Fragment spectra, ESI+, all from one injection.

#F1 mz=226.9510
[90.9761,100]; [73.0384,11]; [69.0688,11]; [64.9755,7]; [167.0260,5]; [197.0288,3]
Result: Not annotated.

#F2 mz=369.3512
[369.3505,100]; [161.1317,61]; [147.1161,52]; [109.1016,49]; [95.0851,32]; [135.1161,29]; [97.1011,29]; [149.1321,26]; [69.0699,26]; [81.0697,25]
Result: Ion formula C27H45+; adduct and structure open.
Peaks:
69.0699 C5H9+
81.0697 C6H9+
95.0851 C7H11+
97.1011 C7H13+
109.1016 C8H13+
135.1161 C10H15+
147.1161 C11H15+
149.1321 C11H17+
161.1317 C12H17+
369.3505 precursor

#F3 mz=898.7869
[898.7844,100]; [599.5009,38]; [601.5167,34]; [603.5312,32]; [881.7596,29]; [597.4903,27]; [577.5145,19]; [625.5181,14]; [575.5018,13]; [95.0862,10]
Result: Ion formula C57H104NO6+; adduct and structure open. Class: Glycerolipids.
Peaks:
95.0862 C7H11+
575.5018 C37H67O4+
599.5009 C39H67O4+
601.5167 C39H69O4+
603.5312 C39H71O4+
625.5181 C41H69O4+
881.7596 C57H101O6+ loss of NH3
898.7844 precursor

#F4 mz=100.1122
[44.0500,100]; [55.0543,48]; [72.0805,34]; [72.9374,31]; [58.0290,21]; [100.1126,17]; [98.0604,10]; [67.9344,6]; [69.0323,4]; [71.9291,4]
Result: Likely formula C6H13N ([M+H]+, ion C6H14N+).
Peaks:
44.0500 C2H6N+ loss of C4H8
55.0543 C4H7+ loss of C2H7N
72.0805 C4H10N+ loss of C2H4
100.1126 precursor
Ranked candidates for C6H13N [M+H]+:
CC1CCCCN1: 0.13
Cyclohexylamine, NC1CCCCC1: 0.06
2,5-dimethylpyrrolidine, CC1CCC(C)N1: 0.03
not listed: 0.78

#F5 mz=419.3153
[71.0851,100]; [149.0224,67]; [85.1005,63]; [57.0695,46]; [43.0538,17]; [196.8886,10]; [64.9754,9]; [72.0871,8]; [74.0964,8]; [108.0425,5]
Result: Putatively Bis(3,5,5-trimethylhexyl) phthalate (C26H42O4, [M+H]+): CC(CCOC(=O)c1ccccc1C(=O)OCCC(C)CC(C)(C)C)CC(C)(C)C The spectrum does not separate it from Diisononyl phthalate (CC(C)CCCCCCOC(=O)c1ccccc1C(=O)OCCCCCCC(C)C). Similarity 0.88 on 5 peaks.
Peaks:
43.0538 C3H7+
57.0695 C4H9+
71.0851 C5H11+
85.1005 C6H13+
149.0224 C8H5O3+

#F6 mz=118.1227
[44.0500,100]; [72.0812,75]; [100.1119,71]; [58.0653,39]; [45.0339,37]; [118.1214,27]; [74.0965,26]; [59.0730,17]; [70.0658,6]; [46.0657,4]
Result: Neutral formula C6H15NO ([M+H]+); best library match N,N-Diethylethanolamine, SMILES CCN(CC)CCO. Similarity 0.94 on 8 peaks.
Peaks:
44.0500 C2H6N+ loss of C4H10O
45.0339 C2H5O+ loss of C4H11N
46.0657 C2H8N+ loss of C4H8O
58.0653 C3H8N+ loss of C3H8O
70.0658 C4H8N+ loss of C2H8O
72.0812 C4H10N+ loss of C2H6O
74.0965 C4H12N+ loss of C2H4O
100.1119 C6H14N+ loss of H2O
118.1214 precursor

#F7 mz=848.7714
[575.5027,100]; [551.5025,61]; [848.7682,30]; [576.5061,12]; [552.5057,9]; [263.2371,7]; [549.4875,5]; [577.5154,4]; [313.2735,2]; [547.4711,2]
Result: triacylglycerol; TG 50:2; C53H98O6; [M+NH4]+.
Peaks:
263.2371 C18H31O+
549.4875 C35H65O4+
551.5025 C35H67O4+
575.5027 C37H67O4+
848.7682 precursor

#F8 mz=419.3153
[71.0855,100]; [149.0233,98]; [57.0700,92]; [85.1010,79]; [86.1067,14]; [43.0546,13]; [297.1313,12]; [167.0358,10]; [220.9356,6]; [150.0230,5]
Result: [M+H]+, C26H42O4, C(C(C)CCOC(=O)c1ccccc1C(=O)OCCC(C)CC(C)(C)C)C(C)(C)C, Bis(3,5,5-trimethylhexyl) phthalate [level 2] Ambiguous: Maxacalcitol (C=C1C(=CC=C2CCCC3(C)C2CCC3C(C)OCCC(C)(C)O)CC(O)CC1O) fits too. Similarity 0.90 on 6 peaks.
Peaks:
43.0546 C3H7+
57.0700 C4H9+
71.0855 C5H11+
85.1010 C6H13+
149.0233 C8H5O3+

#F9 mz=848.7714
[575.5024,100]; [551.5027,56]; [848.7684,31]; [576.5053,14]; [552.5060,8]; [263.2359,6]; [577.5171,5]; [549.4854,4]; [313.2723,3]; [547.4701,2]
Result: Level 3: TG 50:2 | C53H98O6 | [M+NH4]+.
Peaks:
263.2359 C18H31O+
549.4854 C35H65O4+
551.5027 C35H67O4+
575.5024 C37H67O4+
577.5171 C37H69O4+
848.7684 precursor

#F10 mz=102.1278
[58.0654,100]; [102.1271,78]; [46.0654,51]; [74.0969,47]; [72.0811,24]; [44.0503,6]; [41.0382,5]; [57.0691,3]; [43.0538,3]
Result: Ion formula C6H16N+; adduct and structure open. Class: Organonitrogen compounds.
Peaks:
41.0382 C3H5+ loss of C3H11N
44.0503 C2H6N+ loss of C4H10
46.0654 C2H8N+ loss of C4H8
58.0654 C3H8N+ loss of C3H8
72.0811 C4H10N+ loss of C2H6
74.0969 C4H12N+ loss of C2H4
102.1271 precursor

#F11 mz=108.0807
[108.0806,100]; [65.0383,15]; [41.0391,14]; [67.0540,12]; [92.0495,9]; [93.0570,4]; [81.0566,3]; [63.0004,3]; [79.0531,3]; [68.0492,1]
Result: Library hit: 2,6-Dimethylpyridine; C7H9N; [M+H]+; Cc1cccc(C)n1. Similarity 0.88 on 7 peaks.
Peaks:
41.0391 C3H5+ loss of C4H5N
65.0383 C5H5+ loss of C2H5N
67.0540 C5H7+ loss of C2H3N
79.0531 C6H7+ loss of CH3N
92.0495 C6H6N+ loss of CH4
93.0570 C6H7N+•
108.0806 precursor

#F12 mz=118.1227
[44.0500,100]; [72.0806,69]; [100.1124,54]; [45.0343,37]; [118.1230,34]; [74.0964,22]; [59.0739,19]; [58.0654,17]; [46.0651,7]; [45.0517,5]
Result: Neutral formula C6H15NO ([M+H]+); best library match N,N-Diethylethanolamine, SMILES C(O)CN(CC)CC. Regioisomers cannot be ruled out by MS2. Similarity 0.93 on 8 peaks.
Peaks:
44.0500 C2H6N+ loss of C4H10O
45.0343 C2H5O+ loss of C4H11N
46.0651 C2H8N+ loss of C4H8O
58.0654 C3H8N+ loss of C3H8O
72.0806 C4H10N+ loss of C2H6O
74.0964 C4H12N+ loss of C2H4O
100.1124 C6H14N+ loss of H2O
118.1230 precursor

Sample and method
Organism: Homo sapiens
Instrument: 6545 Q-TOF LC/MS
Study: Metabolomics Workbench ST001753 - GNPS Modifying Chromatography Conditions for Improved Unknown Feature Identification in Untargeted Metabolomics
Keywords: GNPS
